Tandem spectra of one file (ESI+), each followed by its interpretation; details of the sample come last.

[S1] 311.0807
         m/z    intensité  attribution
     92.0491           37     C6H6N+
    108.0438           56    C6H6NO+
    127.0497            5  C5H7N2O2+
    154.0609           10  C6H8N3O2+
    156.0766           79 C6H10N3O2+
    173.0586            9
    311.0808          100 C12H15N4O4S+ precursor
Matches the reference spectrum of Sulfadimethoxine. Formula C12H14N4O4S, ion [M+H]+, structure O=S(=O)(Nc1cc(OC)nc(OC)n1)c1ccc(N)cc1. No standard was run, so an isomer is possible. Retention time: 420 s.

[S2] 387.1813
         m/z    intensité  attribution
     79.0533            3
     93.0689            3
    105.0694          100      C8H9+
    121.0641           10     C8H9O+
    175.0148           14
Ion formula C22H27O6+; adduct and structure open. Retention time: 594 s.
Possible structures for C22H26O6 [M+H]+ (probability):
Cc1ccc(C2OC3COC(c4ccc(C)cc4)OC3C(C(O)CO)O2)cc1 (41%)
Cc1ccc(Cc2cc3c(cc2C)COC32OC(CO)C(O)C(O)C2O)cc1 (4%)
not listed (55%)

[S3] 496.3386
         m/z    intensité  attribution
     86.0961           22    C5H12N+
    104.1067           54   C5H14NO+
    105.1099            3
    124.9996           17   C2H6O4P+
    166.0628            5 C5H13NO3P+
    184.0731          100
    185.0767            6
    236.1490            6
    313.2744            4
    478.3292            3
    496.3388           64 C24H51NO7P+ precursor
Level 3: LPC 16:0 | C24H50NO7P | [M+H]+. Retention time: 773 s.

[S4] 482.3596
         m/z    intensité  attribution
     71.0726            2
     86.0962           24    C5H12N+
     98.9840            3     H4O4P+
    104.1068           75   C5H14NO+
    105.1101            6
    124.9997           27   C2H6O4P+
    166.0628           10 C5H13NO3P+
    184.0732           45
    185.0765            3
    482.3600          100 C24H53NO6P+ precursor
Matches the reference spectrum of LPC O-16:0: C24H52NO6P, ion [M+H]+. Branching and the place of the chain on the backbone are not determined. Retention time: 788 s.

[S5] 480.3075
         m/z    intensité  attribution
     83.0853            9     C6H11+
     86.0961           24    C5H12N+
     97.1008            8     C7H13+
    104.1068          100   C5H14NO+
    121.1008            3
    124.9994           25   C2H6O4P+
    184.0734           40
    308.2953           28  C20H38NO+
    339.2888           91  C21H39O3+
    480.3078           20 C23H47NO7P+ precursor
Ion formula C23H47NO7P+; adduct and structure open. Retention time: 818 s.

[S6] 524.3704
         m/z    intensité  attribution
     86.0961           20    C5H12N+
    104.1067           50   C5H14NO+
    105.1099            3
    124.9994           15   C2H6O4P+
    166.0625            5 C5H13NO3P+
    184.0730          100
    185.0759            6
    341.3044            4  C21H41O3+
    506.3599            2
    524.3698           58 C26H55NO7P+ precursor
[M+H]+ of LPC 18:0, C26H54NO7P (rule-based lipid annotation). Retention time: 847 s.

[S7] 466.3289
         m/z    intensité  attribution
     84.0808           11    C5H10N+
     97.1009            2
     98.9840            7     H4O4P+
    155.0104           10   C3H8O5P+
    198.0527            2
    294.3152           96   C20H40N+
    295.3185           20
    312.3260           22  C20H42NO+
    392.2914            2
    423.2857            3
    448.3174            7 C23H47NO5P+ loss of H2O
    466.3282          100 C23H49NO6P+ precursor
C23H49NO6P+; most likely C23H48NO6P as [M+H]+. No structure assigned. Likely class: Glycerophospholipids. Retention time: 868 s.
Possible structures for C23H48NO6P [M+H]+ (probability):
CCCCCCCCC=CCCCCCCCCNCCOP(=O)(O)OCC(O)CO (in silico) (9%)
not listed (91%)

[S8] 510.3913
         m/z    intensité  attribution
     86.0963           26    C5H12N+
     98.9841            2     H4O4P+
    104.1069          100   C5H14NO+
    105.1102            6
    124.9998           28   C2H6O4P+
    166.0628           10 C5H13NO3P+
    184.0735           54
    185.0769            3
    510.3911           89 C26H57NO6P+ precursor
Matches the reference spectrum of LPC O-18:0: C26H56NO6P, ion [M+H]+. Branching and the place of the chain on the backbone are not determined. Class: ether lysophosphatidylcholine. Retention time: 873 s.

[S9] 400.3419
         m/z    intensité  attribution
     85.0282          100    C4H5O2+
     86.0319            4
    136.0619           19
    144.1016            5  C7H14NO2+
    400.3410           67 C23H46NO4+ precursor
Ion formula C23H46NO4+; adduct and structure open. Likely class: Fatty Acyls. Retention time: 877 s.

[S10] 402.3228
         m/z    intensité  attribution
     85.0283           13
    136.0618          100    C5H6N5+
    137.0638            5
    400.3431            8
    402.3220           40 C23H40N5O+ precursor
C23H40N5O+; most likely C23H39N5O as [M+H]+. No structure assigned. Retention time: 895 s.
Possible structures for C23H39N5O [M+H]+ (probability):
CCCCCCCCCCCCCCCCCC(=O)Nc1ncnc2nc[nH]c12 (in silico) (20%)
not listed (80%)

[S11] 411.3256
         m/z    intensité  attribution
     81.0697            5      C6H9+
     95.0853            6     C7H11+
    109.1010            4     C8H13+
    123.1174            4
    173.0957          100   C12H13O+
    175.1113           18   C12H15O+
    191.1067           69  C12H15O2+
    213.1273            5   C15H17O+
    393.3153           15 C28H41O+ loss of H2O
    411.3252           47 C28H43O2+ precursor
Ion formula C28H43O2+; adduct and structure open. Likely class: Steroids and steroid derivatives. Retention time: 967 s.

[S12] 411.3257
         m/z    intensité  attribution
     69.0699            4      C5H9+
     83.0853            4     C6H11+
     95.0853            3
    109.1006            4
    145.1009            6    C11H13+
    173.0959          100   C12H13O+
    175.1113           21   C12H15O+
    191.1062           74  C12H15O2+
    393.3149           20 C28H41O+ loss of H2O
    411.3251           76 C28H43O2+ precursor
Ion formula C28H43O2+; adduct and structure open. Likely class: Steroids and steroid derivatives. Retention time: 1015 s.

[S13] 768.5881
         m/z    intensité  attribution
     86.0962            7    C5H12N+
    124.9996            6   C2H6O4P+
    184.0732          100
    185.0765           10
    768.5888           26 C44H83NO7P+ precursor
ether phosphatidylcholine; PC O-36:4; C44H82NO7P; [M+H]+. Sum composition; the individual chains are not resolved. Retention time: 1038 s.

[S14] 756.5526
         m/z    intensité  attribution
     86.0963            5    C5H12N+
    184.0729          100
    344.3522           13 C21H46NO2+
    756.5513           20 C42H79NO8P+ precursor
C42H79NO8P+; most likely C42H78NO8P as [M+H]+. No structure assigned. Likely class: Glycerophospholipids. Retention time: 1049 s.

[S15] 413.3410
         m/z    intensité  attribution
     95.0853            6     C7H11+
    109.1013            2     C8H13+
    145.1009            5    C11H13+
    147.0799            3   C10H11O+
    149.0961            2   C10H13O+
    158.0723            3
    173.0957          100   C12H13O+
    175.1114           19   C12H15O+
    187.1115            4   C13H15O+
    191.1063           70  C12H15O2+
    201.1280            4   C14H17O+
    213.1272            5   C15H17O+
    215.1431            4   C15H19O+
    227.1436            3   C16H19O+
    241.1590            3   C17H21O+
    395.3307           17 C28H43O+ loss of H2O
    413.3402           48 C28H45O2+ precursor
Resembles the [M+H-H2O]+ spectrum of Ergosterol peroxide (CC(C)C(C)C=CC(C)C1CCC2C1(C)CCC1C23C=CC2(CC(O)CCC12C)OO3, m/z 411.3258); the precursor differs by +H2. Ion formula C28H45O2+. Probably two more hydrogens (a reduced form); the site is not known. The formula is firmer than the structure. Retention time: 1052 s.

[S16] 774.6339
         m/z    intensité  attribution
    104.1064            6   C5H14NO+
    184.0729          100
    344.3529           16 C21H46NO2+
    772.5331            4
    774.6351           14 C44H89NO7P+ precursor
C44H89NO7P+; most likely C44H88NO7P as [M+H]+. No structure assigned. Retention time: 1064 s.

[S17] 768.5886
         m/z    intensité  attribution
     86.0961            7    C5H12N+
    124.9995            5   C2H6O4P+
    184.0733          100
    185.0764           10
    768.5897           25 C44H83NO7P+ precursor
ether phosphatidylcholine; PC O-36:4; C44H82NO7P; [M+H]+. Only the total of carbons and double bonds is known. Retention time: 1068 s.

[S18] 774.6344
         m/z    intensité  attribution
     86.0960            4
    104.1072            3
    124.9991            4
    184.0728          100
    344.3520           14 C21H46NO2+
    771.5970            3
    774.6328           16 C44H89NO7P+ precursor
Lipid: PC O-36:1 (C44H88NO7P, [M+H]+). Retention time: 1087 s.

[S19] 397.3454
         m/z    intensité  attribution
     81.0697            7      C6H9+
     97.1006            9     C7H13+
    107.0850            5     C8H11+
    119.0849            7     C9H11+
    143.0845           12    C11H11+
    157.1012           17    C12H13+
    171.1174            9    C13H15+
    183.1163           15    C14H15+
    211.1481           25    C16H19+
    225.1643           14    C17H21+
    379.3355           38 C28H43+ loss of H2O
    397.3463          100 C28H45O+ precursor
Ion formula C28H45O+; adduct and structure open. Retention time: 1089 s.

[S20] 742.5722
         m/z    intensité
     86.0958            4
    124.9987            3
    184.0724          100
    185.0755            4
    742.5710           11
C42H81NO7P+; most likely C42H80NO7P as [M+H]+. No structure assigned. Likely class: Glycerophospholipids. Retention time: 1207 s.

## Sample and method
Species: Orbicella faveolata
Instrument: impact II
Preparation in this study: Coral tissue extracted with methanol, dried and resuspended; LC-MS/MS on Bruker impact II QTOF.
Time: Fall
Material: coral tissue extract
Setting: Sand
Health: SCTLD present
Treatment: amoxicillin
Title: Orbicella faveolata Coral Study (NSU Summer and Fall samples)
